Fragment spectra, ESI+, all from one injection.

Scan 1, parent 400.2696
101.0598 17 C5H9O2+
111.0806 19 C7H11O+
113.0598 24 C6H9O2+
123.0805 19
137.0963 28 C9H13O+
139.0755 100 C8H11O2+
147.1170 20 C11H15+
179.1068 17 C11H15O2+
197.1174 37 C11H17O3+
211.1330 32 C12H19O3+
Result: Likely formula C21H34O6 ([M+NH4]+, ion C21H38NO6+). Retention 8.4 min.

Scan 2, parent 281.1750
95.0856 44 C7H11+
107.0857 64 C8H11+
109.1013 65 C8H13+
121.1013 63
123.0805 97
137.0963 67 C9H13O+
189.1277 58 C13H17O+
245.1538 87 C16H21O2+
263.1651 100 C16H23O3+
281.1761 49 C16H25O4+ (precursor)
Result: The ion is C16H25O4+. Retention 8.5 min.

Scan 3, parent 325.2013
101.0598 16 C5H9O2+
109.0649 62 C7H9O+
121.1013 69
123.0805 97
139.1119 29 C9H15O+
163.1119 32 C11H15O+
169.0862 100 C9H13O3+
185.1327 24
203.1434 16 C14H19O+
267.1594 64 C15H23O4+
Result: The ion is C18H29O5+. Retention 8.5 min.

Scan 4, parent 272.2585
86.0602 6 C4H8NO+
100.0758 15 C5H10NO+
195.1382 2
254.2481 100 C16H32NO+
272.2586 31 C16H34NO2+ (precursor)
Result: Likely formula C16H33NO2 ([M+H]+, ion C16H34NO2+). Retention 8.4 min.
Possible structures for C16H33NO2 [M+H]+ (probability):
  CCCCCCCCCCCCN1CCOC(O)C1 (in silico) (11%)
  none of these (89%)

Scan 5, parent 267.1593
123.0805 16
133.0649 24 C9H9O+
135.0806 23 C9H11O+
139.0755 17 C8H11O2+
147.0806 35 C10H11O+
169.0862 18 C9H13O3+
175.0756 21
193.0861 100 C11H13O3+
207.1018 86 C12H15O3+
235.0967 16
Result: The ion is C15H23O4+. Retention 8.4 min.

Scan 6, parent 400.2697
101.0599 22 C5H9O2+
113.0598 24 C6H9O2+
121.1013 22
123.0805 40
137.0963 29 C9H13O+
139.0755 100 C8H11O2+
179.1069 16 C11H15O2+
197.1173 33 C11H17O3+
211.1331 29 C12H19O3+
267.1594 29 C15H23O4+
Result: Likely formula C21H34O6 ([M+NH4]+, ion C21H38NO6+). Retention 8.4 min.

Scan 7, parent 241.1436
121.1013 52
135.0806 21 C9H11O+
135.1169 35
149.0963 46 C10H13O+
163.1119 83 C11H15O+
167.0705 58 C9H11O3+
167.1068 100 C10H15O2+
181.1225 53 C11H17O2+
191.1068 35 C12H15O2+
209.1174 21 C12H17O3+
Result: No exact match. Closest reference: Methyl jasmonate, CCC=CCC1C(=O)CCC1CC(=O)OC ([M+H]+ 225.1485), shifted by +15.9949 (+O). (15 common, 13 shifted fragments) Ion C13H21O4+, neutral C13H20O4. The link is tentative. Retention 8.5 min.

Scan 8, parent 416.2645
97.0650 17 C6H9O+
109.0650 27 C7H9O+
109.1013 17 C8H13+
123.0805 21
129.0912 20 C7H13O2+
137.0964 16 C9H13O+
139.0755 97 C8H11O2+
157.0863 31 C8H13O3+
169.0862 100 C9H13O3+
179.1070 18 C11H15O2+
Result: Likely formula C21H34O7 ([M+NH4]+, ion C21H38NO7+). Retention 8.5 min.

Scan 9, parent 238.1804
81.0701 18 C6H9+
111.0806 63 C7H11O+
119.0858 26 C9H11+
161.1326 29 C12H17+
163.1119 17 C11H15O+
164.1069 16 C10H14NO+
189.1275 19 C13H17O+
206.1543 37 C13H20NO+
221.1543 9 C14H21O2+
238.1805 100 C14H24NO2+ (precursor)
Result: The ion is C14H24NO2+. Retention 8.5 min.

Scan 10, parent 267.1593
109.0650 60 C7H9O+
109.1014 48 C8H13+
123.0442 55 C7H7O2+
123.0806 100
163.1120 43 C11H15O+
169.0862 75 C9H13O3+
221.1540 60 C14H21O2+
235.1332 90 C14H19O3+
249.1482 62 C15H21O3+
253.1438 49 C14H21O4+
Result: The ion is C15H23O4+. Retention 8.6 min.

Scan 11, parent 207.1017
91.0544 23 C7H7+
105.0699 35 C8H9+
119.0857 61 C9H11+
133.1013 100
147.0806 83 C10H11O+
147.1171 46
161.0963 27 C11H13O+
161.1327 42
189.1275 23
207.1015 83 C12H15O3+ (precursor)
Result: The ion is C12H15O3+. Co-elutes with scan 5, which gives this ion as a fragment: possibly formed in the source. Retention 8.4 min.

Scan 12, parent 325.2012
97.0649 15 C6H9O+
109.0649 44 C7H9O+
121.1013 78
123.0805 100
139.1118 29 C9H15O+
163.1119 36 C11H15O+
169.0862 67 C9H13O3+
185.1326 22
203.1434 16 C14H19O+
267.1594 57 C15H23O4+
Result: The ion is C18H29O5+. Retention 8.6 min.

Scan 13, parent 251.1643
95.0856 54 C7H11+
109.1013 48 C8H13+
111.0441 45 C6H7O2+
121.1013 57
123.0805 100
131.0857 81
159.0807 71
191.1068 99 C12H15O2+
205.1589 69 C14H21O+
223.1697 74 C14H23O2+
Result: Likely formula C15H22O3 ([M+H]+, ion C15H23O3+). Retention 8.5 min.

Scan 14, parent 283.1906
109.1013 62 C8H13+
111.0805 19 C7H11O+
137.0962 56 C9H13O+
155.1068 27 C9H15O2+
219.1746 60 C15H23O+
229.1590 28 C16H21O+
237.1851 43 C15H25O2+
247.1695 100 C16H23O2+
265.1801 60 C16H25O3+
283.1921 12 C16H27O4+ (precursor)
Result: The ion is C16H27O4+. Retention 8.6 min.

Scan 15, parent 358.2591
99.0442 100 C5H7O2+
101.0598 52 C5H9O2+
105.0700 16 C8H9+
119.0857 17 C9H11+
129.0548 28 C6H9O3+
131.0704 69 C6H11O3+
139.0755 17 C8H11O2+
161.1327 31 C12H17+
227.1795 15 C17H23+
237.1641 17
Result: Likely formula C19H32O5 ([M+NH4]+, ion C19H36NO5+). Retention 8.4 min.

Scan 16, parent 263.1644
119.0857 8 C9H11+
123.0805 8
133.1013 7
147.0806 12 C10H11O+
161.0964 11 C11H13O+
189.0912 8 C12H13O2+
203.1433 10 C14H19O+
207.1018 8 C12H15O3+
245.1540 8 C16H21O2+
263.1646 100 C16H23O3+ (precursor)
Result: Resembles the [M+H]+ spectrum of Terrecyclic Acid (C=C1C(=O)CC2C3CCC(C(=O)O)C12CC3(C)C, m/z 249.1485); the precursor differs by +CH2. 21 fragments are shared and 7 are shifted. Ion C16H23O3+, neutral C16H22O3. The link is tentative. Retention 8.4 min.

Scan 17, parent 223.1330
107.0856 32 C8H11+
121.1013 38
131.0857 80
145.1014 76 C11H13+
149.0963 100 C10H13O+
163.1119 89 C11H15O+
167.0705 26 C9H11O3+
191.1068 41 C12H15O2+
205.1225 40 C13H17O2+
223.1329 41 C13H19O3+ (precursor)
Result: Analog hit: Methyl jasmonate | CCC=CCC1C(=O)CCC1CC(=O)OC | [M+H]+ | delta -2.0157 | -H2. 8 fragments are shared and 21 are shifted. Formula C13H18O3, [M+H]+. Reads as two fewer hydrogens (one more ring or double bond). The scaffold is a hypothesis. Retention 8.5 min.

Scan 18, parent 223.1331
93.0700 22 C7H9+
107.0856 27 C8H11+
121.1013 43
131.0857 89
135.1170 38
145.1013 95 C11H13+
149.0963 88 C10H13O+
163.1119 100 C11H15O+
191.1068 80 C12H15O2+
223.1329 44 C13H19O3+ (precursor)
Result: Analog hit: Methyl jasmonate | CCC=CCC1C(=O)CCC1CC(=O)OC | [M+H]+ | delta -2.0157 | -H2. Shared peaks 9, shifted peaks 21. Formula C13H18O3, [M+H]+. Suggests two fewer hydrogens (one more ring or double bond). The link is tentative. Retention 8.3 min.

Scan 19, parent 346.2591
93.0700 46 C7H9+
95.0856 56 C7H11+
107.0856 53 C8H11+
123.0805 58
135.0805 89 C9H11O+
153.0911 100 C9H13O2+
185.1177 59 C10H17O3+
229.1589 56 C16H21O+
247.1696 65 C16H23O2+
279.1956 50 C17H27O3+
Result: The ion is C18H36NO5+. Retention 8.5 min.

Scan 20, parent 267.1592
109.0649 26 C7H9O+
119.0856 18 C9H11+
121.1013 22
123.0805 40
139.0755 14 C8H11O2+
147.1170 14 C11H15+
169.0861 39 C9H13O3+
189.1276 49 C13H17O+
207.1381 100 C13H19O2+
267.1554 16
Result: The ion is C15H23O4+. Retention 8.5 min.

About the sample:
Organism: Pseudo-nitzschia cuspidata
Mass spectrometer: Q Exactive
Treatment: jasmonic acid
Method: Q Exactive
Project: 220420 PcuspJA EnvMetabOrbi
